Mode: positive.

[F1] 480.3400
480.3411  999 = precursor
339.2868  111 = C21H39O3+ (loss of C3H12NO3P)
240.0977  143 = C8H19NO5P+
184.0720  134 = C5H15NO4P+
181.0246  98 = C5H10O5P+
124.9989  29 = C2H6O4P+
104.1063  339 = C5H14NO+
ID: Ion C24H51NO6P+, likely [M+H]+ of C24H50NO6P; structure open. Retention time: 1151 s.

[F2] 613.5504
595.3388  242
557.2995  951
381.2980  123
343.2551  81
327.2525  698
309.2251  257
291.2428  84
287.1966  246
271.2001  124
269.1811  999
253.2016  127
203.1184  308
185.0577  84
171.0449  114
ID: Unassigned. Retention time: 1661 s.

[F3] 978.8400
633.5757  999 = C41H77O4+
293.2256  121
147.1149  100 = C11H15+
145.0990  92
133.0994  99 = C10H13+
131.0844  103 = C10H11+
121.1000  164 = C9H13+
111.1161  87 = C8H15+
109.1002  182 = C8H13+
107.0847  88 = C8H11+
97.1003  224 = C7H13+
95.0848  385 = C7H11+
93.0693  107 = C7H9+
91.0534  146 = C7H7+
ID: Ion C63H112NO6+, likely [M+NH4]+ of C63H108O6; structure open. Likely class: Glycerolipids. Retention time: 4181 s.

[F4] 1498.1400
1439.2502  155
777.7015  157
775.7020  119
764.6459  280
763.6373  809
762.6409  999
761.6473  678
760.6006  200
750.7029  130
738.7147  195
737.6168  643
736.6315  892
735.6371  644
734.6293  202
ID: Not annotated. Retention time: 2594 s.

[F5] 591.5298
591.5292  43 = precursor
151.1465  42 = C11H19+
149.1312  111 = C11H17+
137.1313  86 = C10H17+
135.1157  337 = C10H15+
123.1158  241 = C9H15+
121.1001  366 = C9H13+
111.1159  155 = C8H15+
111.0793  40
109.1003  587 = C8H13+
107.0847  141 = C8H11+
97.1004  413 = C7H13+
95.0848  999 = C7H11+
93.0691  169 = C7H9+
ID: Ion formula C38H71O4+; adduct and structure open. Retention time: 1625 s.

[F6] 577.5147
577.5140  999 = precursor
521.3143  117
465.2514  399
265.2505  227 = C18H33O+
239.2350  136 = C16H31O+
149.1311  119 = C11H17+
137.1313  111 = C10H17+
135.1156  237 = C10H15+
123.1158  257 = C9H15+
121.1002  227 = C9H13+
111.1159  128 = C8H15+
109.1003  472 = C8H13+
97.1004  307 = C7H13+
95.0848  701 = C7H11+
ID: Ion C37H69O4+, likely [M+H-H2O]+ of C37H70O5; structure open. Likely class: Glycerolipids. Retention time: 1985 s.

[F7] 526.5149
526.5154  463 = precursor
298.3082  145 = C19H40NO+
288.2876  55 = C17H38NO2+
283.2612  899 = C18H35O2+
270.2772  999 = C17H36NO+
255.2300  132 = C16H31O2+
102.0906  28
ID: Ion formula C33H68NO3+; adduct and structure open. Retention time: 3167 s.

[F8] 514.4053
444.3487  87
443.3457  183
441.3170  94 = C25H45O6+ (loss of C4H11N)
315.1775  999 = C16H27O6+ (loss of C13H29N)
291.2296  355
271.1517  73 = C14H23O5+
247.2036  191 = C17H27O+
227.1259  92 = C12H19O4+
209.1155  310 = C12H17O3+
177.1106  124
165.0896  617 = C10H13O2+
147.0793  69 = C10H11O+
133.0849  691
121.0638  411 = C8H9O+
ID: Ion C29H56NO6+, likely [M+NH4]+ of C29H52O6; structure open. Retention time: 1253 s.

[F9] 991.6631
496.3356  954 = C24H51NO7P+
478.3251  256 = C24H49NO6P+
313.2716  25
258.1080  28
184.0719  999 = C5H15NO4P+
104.1062  694 = C5H14NO+
ID: Ion formula C48H101N2O14P2+; adduct and structure open. Retention time: 1068 s.

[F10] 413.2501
395.2397  632 = C22H35O6+ (loss of H2O)
395.1672  83
341.1563  54 = C17H25O7+ (loss of C5H12)
293.1399  39
277.1768  78 = C17H25O3+ (loss of C5H12O4)
223.0945  45 = C12H15O4+ (loss of C10H22O3)
221.1155  999 = C13H17O3+ (loss of C9H20O4)
219.0847  149 = C9H15O6+ (loss of C13H22O)
203.1048  71 = C13H15O2+
181.0843  122 = C10H13O3+
175.1104  84 = C12H15O+
173.0794  42 = C8H13O4+
134.0672  64
133.0638  180 = C9H9O+
ID: Best ion formula, uncertain: C22H37O7+. Retention time: 576 s.

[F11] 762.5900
744.7493  21
720.5349  35
719.4083  42
703.5045  24
628.7989  29
621.6040  58
577.6380  247
505.4417  27
497.5170  45
385.3001  42
378.2629  42
186.0579  70
185.0110  244
184.0712  999 = C5H15NO4P+
ID: phosphatidylcholine; PC 34:0; C42H84NO8P; [M+H]+. Sum composition; the individual chains are not resolved. Retention time: 4958 s.

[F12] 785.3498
785.3495  999 = precursor
639.2933  104 = C30H48NaO13+ (loss of C6H10O4)
599.2622  196 = C27H44NaO13+ (loss of C9H14O4)
581.2521  152 = C27H42NaO12+
541.2209  215 = C24H38NaO12+
453.2054  145 = C21H34NaO9+
413.1745  200 = C18H30NaO9+
395.1640  104 = C18H28NaO8+
373.1819  14
355.1334  107 = C15H24NaO8+
245.1364  18 = C12H21O5+
227.0870  22 = C9H16NaO5+
187.0951  20 = C9H15O4+
184.0718  22 = C9H12O4+•
ID: Ion C36H58NaO17+, likely [M+Na]+ of C36H58O17; structure open. Retention time: 541 s.

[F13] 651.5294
651.5291  913 = precursor
159.1155  320 = C12H15+
145.0999  478 = C11H13+
133.1002  316 = C10H13+
131.0845  713 = C10H11+
123.1160  313 = C9H15+
119.0847  542 = C9H11+
117.0690  535 = C9H9+
109.1003  648 = C8H13+
105.0691  570 = C8H9+
97.1004  356 = C7H13+
95.0849  999 = C7H11+
93.0693  598 = C7H9+
91.0536  783 = C7H7+
ID: Ion formula C43H71O4+; adduct and structure open. Retention time: 1546 s.

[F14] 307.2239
307.2246  71 = precursor
289.2141  139 = C19H29O2+ (loss of H2O)
271.2039  153 = C19H27O+ (loss of 2 H2O)
265.1780  38
251.1261  153
243.2090  39
233.1520  999 = C15H21O2+ (loss of C4H10O)
231.1729  49 = C16H23O+ (loss of C3H8O2)
229.1935  45 = C17H25+ (loss of C2H6O3)
177.0897  70 = C11H13O2+ (loss of C8H18O)
163.1105  788 = C11H15O+ (loss of C8H16O2)
149.0587  169 = C9H9O2+ (loss of C10H22O)
145.0849  159 = C7H13O3+ (loss of C12H18)
107.0484  115 = C7H7O+
ID: Ion formula C19H31O3+; adduct and structure open. Retention time: 722 s.

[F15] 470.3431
470.3433  999 = precursor
452.3333  207 = C26H46NO5+ (loss of H2O)
451.3577  9
414.0551  42
413.0523  10
316.3181  10
288.2874  23 = C17H38NO2+ (loss of C9H10O4)
288.1423  30 = C13H22NO6+ (loss of C13H26)
270.2771  367 = C17H36NO+
270.1335  15
244.2619  9
240.0483  11
239.0451  10
226.2515  20 = C15H32N+
ID: Level 4: C26H47NO6 | [M+H]+. Retention time: 1187 s.

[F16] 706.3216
345.1513  365 = C16H25O8+
217.1052  230 = C10H17O5+
199.0951  25
184.0717  238 = C9H12O4+•
173.0794  999 = C8H13O4+
155.0688  653 = C8H11O3+
111.0432  79 = C6H7O2+
ID: Ion C32H52NO16+, likely [M+NH4]+ of C32H48O16; structure open. Retention time: 553 s.
Chance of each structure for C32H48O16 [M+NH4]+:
O=C1CCCCC(=O)OCCOC(=O)CCCCC(=O)OCCOC(=O)CCCCC(=O)OCCOC(=O)CCCCC(=O)OCCO1 (in silico): 16%
CC1CC(=O)OC(C)CC(=O)OC(C)CC(=O)OC(C)CC(=O)OC(C)CC(=O)OC(C)CC(=O)OC(C)CC(=O)OC(C)CC(=O)O1: 3%
other: 81%

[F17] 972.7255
648.6242  45 = C42H82NO3+
632.6292  71 = C42H82NO2+
630.6132  157 = C42H80NO2+
618.6136  32
384.3806  36
366.3696  22
282.2771  88 = C18H36NO+
264.2666  999 = C18H34N+
252.2666  203 = C17H34N+
ID: Ion C54H102NO13+, likely [M+H]+ of C54H101NO13; structure open. Likely class: Sphingolipids. Retention time: 3334 s.

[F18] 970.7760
625.5142  965 = C41H69O4+
159.1153  461 = C12H15+
145.1002  591 = C11H13+
133.1001  628 = C10H13+
131.0844  999 = C10H11+
121.1002  634 = C9H13+
119.0847  803 = C9H11+
117.0689  671 = C9H9+
109.1003  529 = C8H13+
107.0847  490 = C8H11+
105.0690  493 = C8H9+
95.0849  925 = C7H11+
93.0692  588 = C7H9+
91.0535  855 = C7H7+
ID: Lipid: TG 60:11 (C63H100O6, [M+NH4]+). Retention time: 3905 s.

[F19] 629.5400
629.5442  675 = precursor
387.2862  275
341.3022  124 = C21H41O3+
313.2499  999 = C22H33O+
295.2398  220 = C22H31+
264.2662  123 = C18H34N+
215.1774  224 = C16H23+
201.1620  233 = C15H21+
135.1153  125 = C10H15+
121.1002  170 = C9H13+
109.1004  173 = C8H13+
107.0847  112 = C8H11+
95.0848  252 = C7H11+
93.0692  154 = C7H9+
ID: Formula C36H72N2O6 ([M+H]+), rings plus double bonds: 2. No structure assigned. Retention time: 3233 s.

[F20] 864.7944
591.5280  445 = C38H71O4+
577.5137  346 = C37H69O4+
565.5131  424 = C36H69O4+
563.4965  138 = C36H67O4+
265.2506  160 = C18H33O+
149.1310  135 = C11H17+
137.1311  180 = C10H17+
135.1155  226 = C10H15+
123.1158  369 = C9H15+
121.1000  218 = C9H13+
111.1160  181 = C8H15+
109.1002  667 = C8H13+
97.1004  445 = C7H13+
95.0848  999 = C7H11+
ID: Lipid: TG 51:1 (C54H102O6, [M+NH4]+). Only the total of carbons and double bonds is known. Retention time: 4175 s.

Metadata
Organism or sample type: Homo sapiens
Mass spectrometer: LTQ Orbitrap Velos
Preparation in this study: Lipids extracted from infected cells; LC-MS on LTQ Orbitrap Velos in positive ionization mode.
Dose: MOI 5
Strain: 2B4
Treatment: mock infection
Method: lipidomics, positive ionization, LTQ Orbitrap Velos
Time: 24 h post-infection
Material: cells
Title: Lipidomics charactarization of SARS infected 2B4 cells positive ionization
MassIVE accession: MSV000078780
